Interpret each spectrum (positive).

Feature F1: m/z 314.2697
57.0708 154 "C4H9+"
69.0708 110 "C5H9+"
81.0342 516 "C5H5O+"
81.0705 120 "C6H9+"
83.0861 196 "C6H11+"
85.0293 129 "C4H5O2+"
95.0501 776 "C6H7O+"
95.0861 244 "C7H11+"
97.1018 140 "C7H13+"
107.0861 111 "C8H11+"
109.1018 162 "C8H13+"
111.0806 110 "C7H11O+"
121.1015 140 "C9H13+ loss of C9H23NO3"
123.1173 114 "C9H15+ loss of C9H21NO3"
166.7903 117
190.0866 120
193.0329 221
221.1905 552 "C15H25O+ loss of C3H11NO2"
236.0927 128
240.0540 111
268.0464 235
279.2329 999 "C18H31O2+ loss of H2O + NH3"
C18H36NO3+; most likely C18H32O3 as [M+NH4]+. No structure assigned. Confidence 0.91. Observed at 1063 s.

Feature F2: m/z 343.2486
67.0552 546 "C5H7+"
69.0707 313 "C5H9+"
79.0552 85 "C6H7+"
81.0705 992 "C6H9+"
83.0863 171 "C6H11+"
85.0656 118 "C5H9O+"
89.0604 119
93.0706 136 "C7H9+"
95.0168 93
95.0862 999 "C7H11+"
107.0856 116 "C8H11+"
109.1018 498 "C8H13+"
119.0861 100 "C9H11+"
121.1014 340 "C9H13+"
123.0813 90 "C8H11O+"
123.1174 125 "C9H15+"
133.0868 96
135.1175 171 "C10H15+"
147.1172 124 "C11H15+ loss of C8H20O5"
149.1334 119 "C11H17+ loss of C8H18O5"
161.1339 146 "C12H17+ loss of C7H18O5"
245.7354 88
Level 3: related to the [M+H]+ ion of Avocadyne Acetate, C#CCCCCCCCCCCCC(O)CC(O)COC(C)=O, with +O (+15.9949 Da). So [M+H]+ of C19H34O5. Reads as an extra oxygen (hydroxylated or oxidized form). The formula is firmer than the structure. Observed at 1092 s.

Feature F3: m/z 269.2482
55.0551 248 "C4H7+"
57.0709 550 "C4H9+"
67.0553 65 "C5H7+"
69.0708 999 "C5H9+"
71.0863 441 "C5H11+ loss of C12H22O2"
81.0707 260 "C6H9+ loss of C11H24O2"
83.0862 996 "C6H11+ loss of C11H22O2"
85.1020 227 "C6H13+ loss of C11H20O2"
93.0704 84 "C7H9+ loss of C10H24O2"
95.0862 249 "C7H11+ loss of C10H22O2"
97.0650 47 "C6H9O+ loss of C11H24O"
97.1018 886 "C7H13+ loss of C10H20O2"
98.9848 59
109.1016 201 "C8H13+ loss of C9H20O2"
111.1176 460 "C8H15+ loss of C9H18O2"
121.1018 211 "C9H13+ loss of C8H20O2"
123.1173 81 "C9H15+ loss of C8H18O2"
135.1172 88 "C10H15+ loss of C7H18O2"
149.1331 71
269.2490 111 "C17H33O2+ (precursor)"
Ion formula C17H33O2+; adduct and structure open. Confidence 1.00. Observed at 1130 s.

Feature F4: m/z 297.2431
57.0709 524 "C4H9+"
67.0552 276 "C5H7+"
69.0706 426 "C5H9+"
71.0863 379 "C5H11+"
81.0343 614
81.0707 586 "C6H9+"
83.0498 394 "C5H7O+"
83.0862 325 "C6H11+"
85.1017 239
93.0706 135 "C7H9+"
95.0497 336 "C6H7O+"
95.0862 999 "C7H11+"
97.0654 117 "C6H9O+"
97.1019 436 "C7H13+"
109.1014 430 "C8H13+ loss of C10H20O3"
121.1015 225 "C9H13+ loss of C9H20O3"
123.1173 229 "C9H15+ loss of C9H18O3"
125.0601 230 "C7H9O2+ loss of C11H24O"
139.0759 226 "C8H11O2+ loss of C10H22O"
221.1908 243
237.2217 272
279.2330 250
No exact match. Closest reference: FA 18:2 ([M+H-H2O]+ 263.2369), shifted by +34.0055 (+H2O2). Ion formula C18H33O3+. The link is tentative. Observed at 1111 s.

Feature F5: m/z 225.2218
57.0708 123 "C4H9+ loss of C11H20O"
67.0551 173 "C5H7+ loss of C10H22O"
69.0706 389 "C5H9+ loss of C10H20O"
71.0864 149 "C5H11+ loss of C10H18O"
81.0706 439 "C6H9+ loss of C9H20O"
83.0861 169 "C6H11+ loss of C9H18O"
93.0703 110 "C7H9+ loss of C8H20O"
95.0861 999 "C7H11+ loss of C8H18O"
97.1019 175 "C7H13+ loss of C8H16O"
107.0860 297 "C8H11+ loss of C7H18O"
109.1017 515 "C8H13+ loss of C7H16O"
111.1176 135 "C8H15+ loss of C7H14O"
119.0860 152
123.0802 123
123.1175 189 "C9H15+ loss of C6H14O"
133.1017 342
137.0967 163
147.1174 131
161.0962 184
165.0913 118
189.1645 424
207.1757 143
Ion formula C15H29O+; adduct and structure open. Confidence 1.00. Observed at 1080 s.

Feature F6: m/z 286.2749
57.0710 92 "C4H9+"
69.0707 520 "C5H9+"
81.0709 249 "C6H9+"
83.0864 372 "C6H11+"
85.0660 73 "C5H9O+"
95.0862 436 "C7H11+ loss of C10H25NO2"
97.1022 161 "C7H13+ loss of C10H23NO2"
107.0859 71 "C8H11+ loss of C9H25NO2"
109.1017 999 "C8H13+ loss of C9H23NO2"
111.1175 284 "C8H15+ loss of C9H21NO2"
121.1021 206 "C9H13+ loss of C8H23NO2"
123.1173 777 "C9H15+ loss of C8H21NO2"
127.1124 265 "C8H15O+ loss of C9H21NO"
135.1172 94 "C10H15+ loss of C7H21NO2"
137.1329 512 "C10H17+ loss of C7H19NO2"
149.1327 325 "C11H17+ loss of C6H19NO2"
151.1483 78 "C11H19+ loss of C6H17NO2"
163.1491 215
177.1651 84
191.1799 319 "C14H23+ loss of C3H13NO2"
233.2251 276
269.2483 81 "C17H33O2+ loss of NH3"
C17H36NO2+; most likely C17H32O2 as [M+NH4]+. No structure assigned. Confidence 0.97. Observed at 1082 s.

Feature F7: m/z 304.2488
69.0708 237 "C5H9+"
71.0502 18
95.0861 14
109.0654 15
111.1174 999 "C8H15+ loss of C8H19NO4"
143.9796 13
148.8830 14
199.1698 108 "C12H23O2+ loss of C4H11NO2"
Ion formula C16H34NO4+; adduct and structure open. Class: Carboxylic acids and derivatives. Confidence 1.00. Observed at 1131 s.

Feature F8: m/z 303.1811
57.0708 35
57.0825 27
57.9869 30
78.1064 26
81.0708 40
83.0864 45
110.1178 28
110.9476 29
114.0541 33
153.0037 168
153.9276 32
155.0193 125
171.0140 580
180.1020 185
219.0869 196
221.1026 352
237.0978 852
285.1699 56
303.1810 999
No confident match or formula. Observed at 1093 s.

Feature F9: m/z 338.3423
55.0552 229 "C4H7+"
57.0709 549 "C4H9+"
69.0707 651 "C5H9+"
71.0864 488 "C5H11+"
81.0706 665 "C6H9+"
83.0863 997 "C6H11+"
85.1020 251 "C6H13+"
95.0862 581 "C7H11+"
97.0655 249 "C6H9O+"
97.1018 999 "C7H13+"
100.0761 330 "C5H10NO+"
109.1017 354 "C8H13+"
111.0810 258 "C7H11O+"
111.1172 457 "C8H15+"
114.0920 271 "C6H12NO+"
121.1016 399 "C9H13+"
123.1170 240 "C9H15+"
125.0965 282 "C8H13O+"
128.1075 340 "C7H14NO+"
135.1178 360 "C10H15+"
149.1330 342 "C11H17+ loss of C11H27NO"
321.3160 276 "C22H41O+ loss of NH3"
FA 22:1 amide, C22H43NO, [M+H]+ (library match). Double-bond position and branching are not determined. Belongs to fatty acid amide. Observed at 1093 s.

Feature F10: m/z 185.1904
55.0551 290 "C4H7+ loss of C8H18O"
57.0707 271 "C4H9+ loss of C8H16O"
69.0708 999 "C5H9+ loss of C7H16O"
71.0862 81 "C5H11+ loss of C7H14O"
79.0550 67
81.0707 99 "C6H9+ loss of C6H16O"
83.0499 75
83.0861 426 "C6H11+ loss of C6H14O"
97.0655 96
97.1018 366 "C7H13+ loss of C5H12O"
101.0601 83
104.9477 62
107.0862 105
109.0652 280
111.1173 60 "C8H15+ loss of C4H10O"
114.9569 85
117.9801 327
121.1014 272
125.0606 81
125.0965 97
139.1121 113
167.1073 128
C12H25O+; most likely C12H24O as [M+H]+. No structure assigned. Confidence 0.95. Observed at 1085 s.

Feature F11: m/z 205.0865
57.0709 286 "C4H9+ loss of C8H4O3"
63.9540 22
81.0709 29
87.0448 167 "C4H7O2+ loss of C8H6O"
109.1022 23
121.1021 26
146.1517 28
149.0237 999 "C8H5O3+ loss of C4H8"
188.0713 34
Ion formula C12H13O3+; adduct and structure open. Confidence 1.00. Observed at 1093 s.

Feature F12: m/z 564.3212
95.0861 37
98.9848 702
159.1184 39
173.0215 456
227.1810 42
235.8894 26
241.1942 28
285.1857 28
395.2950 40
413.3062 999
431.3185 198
Not annotated. Observed at 1088 s.

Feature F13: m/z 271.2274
57.0707 217 "C4H9+"
67.0550 78 "C5H7+"
69.0708 120 "C5H9+"
71.0500 108 "C4H7O+"
71.0863 105 "C5H11+"
81.0706 246 "C6H9+ loss of C10H22O3"
83.0863 225 "C6H11+ loss of C10H20O3"
95.0862 299 "C7H11+ loss of C9H20O3"
97.1019 222 "C7H13+ loss of C9H18O3"
107.0862 69 "C8H11+ loss of C8H20O3"
109.1016 216 "C8H13+ loss of C8H18O3"
111.1172 231 "C8H15+ loss of C8H16O3"
121.1016 67 "C9H13+ loss of C7H18O3"
123.1172 96 "C9H15+ loss of C7H16O3"
126.0005 54
133.1018 60 "C10H13+ loss of C6H18O3"
135.1170 54 "C10H15+ loss of C6H16O3"
143.9497 62
225.2214 999 "C15H29O+ loss of CH2O2"
253.2535 241
Ion formula C16H31O3+; adduct and structure open. Class: Fatty Acyls. Confidence 1.00. Observed at 1122 s.

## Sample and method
Species: Mus musculus
Acquired on: Q-Exactive
Study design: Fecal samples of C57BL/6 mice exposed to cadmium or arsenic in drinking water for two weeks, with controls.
This injection: method: nanoLC Q-Exactive positive DDA; time: 2 weeks exposure; strain: C57BL/6; material: feces; medium: drinking water
Project: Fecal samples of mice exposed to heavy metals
